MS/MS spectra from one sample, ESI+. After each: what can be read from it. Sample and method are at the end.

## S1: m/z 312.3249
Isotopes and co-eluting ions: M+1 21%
{102.0920, 8} (C5H12NO+), {116.1071, 17} (C6H14NO+), {130.1224, 10} (C7H16NO+), {312.3253, 999} (C20H42NO+ (precursor))
-> Composition C20H42NO+; not identified further. tR 11.2 min. Energy setting: 15.

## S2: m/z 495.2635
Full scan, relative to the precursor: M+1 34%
{233.0342, 54}, {251.0422, 28}, {327.0771, 999} (C18H16O4P+), {328.0811, 216}, {329.0780, 23}, {383.1382, 512}, {384.1417, 99}, {439.2012, 530}, {440.1991, 36}, {440.2071, 53}, {495.2650, 331} (C30H40O4P+ (precursor))
-> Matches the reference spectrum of Tris(tert-butylphenyl) phosphate. Formula C30H39O4P, ion [M+H]+, structure CC(C)(C)c1ccccc1OP(=O)(Oc1ccccc1C(C)(C)C)Oc1ccccc1C(C)(C)C. tR 11.7 min. Energy setting: 15.

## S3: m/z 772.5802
{86.0966, 67} (C5H12N+), {184.0728, 999} (C5H15NO4P+), {284.8689, 45}, {423.1125, 65}, {513.7484, 43}, {525.3069, 55}, {534.3318, 51}, {649.5156, 143} (C36H74O7P+), {650.5157, 108} (C42H68NO4+), {660.8213, 47}, {716.7599, 71}, {726.0032, 46}, {734.6147, 60}, {772.5897, 138} (C43H83NO8P+ (precursor))
-> Likely formula C43H82NO8P ([M+H]+, ion C43H83NO8P+). Likely class: Glycerophospholipids. tR 11.9 min. Energy setting: 15.

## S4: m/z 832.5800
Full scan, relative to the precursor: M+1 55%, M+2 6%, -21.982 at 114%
{86.0969, 88} (C5H12N+), {124.9993, 46}, {184.0733, 999}, {185.0776, 60}, {649.5107, 47}, {650.5182, 35}, {832.5821, 338} (C46H84NNaO8P+ (precursor))
-> Composition C46H84NNaO8P+; not identified further. Likely class: Glycerophospholipids. Another ion of the same compound would help confirm this. tR 12.7 min. Energy setting: 15.

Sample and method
MS platform: Waters SYNAPT G2-S
